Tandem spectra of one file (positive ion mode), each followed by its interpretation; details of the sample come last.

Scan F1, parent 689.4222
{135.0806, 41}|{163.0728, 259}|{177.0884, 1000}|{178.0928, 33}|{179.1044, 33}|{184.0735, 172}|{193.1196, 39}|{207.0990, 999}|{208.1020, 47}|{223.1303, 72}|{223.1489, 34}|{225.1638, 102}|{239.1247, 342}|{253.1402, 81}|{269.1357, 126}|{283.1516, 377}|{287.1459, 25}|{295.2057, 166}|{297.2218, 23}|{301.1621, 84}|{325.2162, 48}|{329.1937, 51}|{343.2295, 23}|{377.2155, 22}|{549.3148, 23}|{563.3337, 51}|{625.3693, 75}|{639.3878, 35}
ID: No confident match or formula. Observed at 7.9 min.

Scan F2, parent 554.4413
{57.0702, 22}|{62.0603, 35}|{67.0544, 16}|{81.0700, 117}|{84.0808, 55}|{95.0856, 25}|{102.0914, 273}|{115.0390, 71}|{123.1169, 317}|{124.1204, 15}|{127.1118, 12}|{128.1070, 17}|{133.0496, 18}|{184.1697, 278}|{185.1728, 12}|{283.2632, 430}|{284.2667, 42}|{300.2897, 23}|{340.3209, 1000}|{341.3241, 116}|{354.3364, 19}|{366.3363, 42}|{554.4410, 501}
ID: Peaks explained: 340.3209 C21H42NO2+, 283.2632 C18H35O2+. Ion formula C32H60NO6+; adduct and structure open. Likely class: Fatty Acyls. Observed at 7.9 min.

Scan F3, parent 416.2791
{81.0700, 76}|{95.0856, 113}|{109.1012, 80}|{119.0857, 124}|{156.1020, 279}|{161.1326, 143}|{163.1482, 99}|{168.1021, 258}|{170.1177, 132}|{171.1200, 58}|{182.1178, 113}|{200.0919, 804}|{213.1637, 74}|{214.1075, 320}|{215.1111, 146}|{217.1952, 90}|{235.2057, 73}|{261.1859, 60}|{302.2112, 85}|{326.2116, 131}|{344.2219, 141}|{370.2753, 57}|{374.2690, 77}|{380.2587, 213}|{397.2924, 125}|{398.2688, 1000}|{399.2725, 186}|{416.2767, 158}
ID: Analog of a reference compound (CCC(C)c1c(O)c(C(=O)C2C3C(C)CC(C)CC3C=CC2C2(C)OC2C)c(O)n1C); mass difference -14.0157, -CH2. Likely C25H37NO4, observed as [M+H]+. Likely change: one CH2 fewer (demethylated form or lower homolog). Treat the relationship as a lead only. Observed at 7.9 min.

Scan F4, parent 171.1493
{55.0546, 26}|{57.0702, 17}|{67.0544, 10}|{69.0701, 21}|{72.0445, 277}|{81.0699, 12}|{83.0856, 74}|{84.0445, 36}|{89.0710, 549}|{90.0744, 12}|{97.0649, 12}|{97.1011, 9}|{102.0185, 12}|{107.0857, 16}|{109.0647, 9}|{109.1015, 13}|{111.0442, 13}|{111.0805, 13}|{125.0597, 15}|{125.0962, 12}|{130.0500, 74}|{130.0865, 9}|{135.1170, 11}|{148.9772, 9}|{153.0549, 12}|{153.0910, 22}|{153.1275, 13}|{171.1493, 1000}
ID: Fragment formulas: 89.0710 C3H9N2O+, 83.0856 C6H11+, 72.0445 C3H6NO+. C9H19N2O+; most likely C9H18N2O as [M+H]+. No structure assigned. Observed at 7.9 min.
Chance of each structure for C9H18N2O [M+H]+: 14% 3-Cyclohexyl-1,1-dimethylurea, CN(C)C(=O)NC1CCCCC1; 86% something else

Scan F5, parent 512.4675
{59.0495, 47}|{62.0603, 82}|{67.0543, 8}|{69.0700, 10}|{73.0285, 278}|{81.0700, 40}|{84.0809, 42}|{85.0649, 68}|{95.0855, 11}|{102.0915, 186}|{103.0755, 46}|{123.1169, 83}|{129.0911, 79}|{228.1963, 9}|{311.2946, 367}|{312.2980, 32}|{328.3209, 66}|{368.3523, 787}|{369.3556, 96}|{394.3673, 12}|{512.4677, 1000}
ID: Fragments: 368.3523 C23H46NO2+, 311.2946 C20H39O2+, 123.1169 C9H15+, 102.0915 C5H12NO+, 73.0285 C3H5O2+, 62.0603 C2H8NO+. Ion formula C31H62NO4+; adduct and structure open. Likely class: Fatty Acyls. Observed at 7.9 min.

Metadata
Sample origin: Alternaria
Mass spectrometer: Q Exactive
Material: fungal culture extract
Method: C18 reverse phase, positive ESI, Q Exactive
Extract: ethyl acetate
Time: 3 weeks
Data set: Chemical and Genetic Fungal Diversity
Tags: LCMS, ALTERNARIA
MassIVE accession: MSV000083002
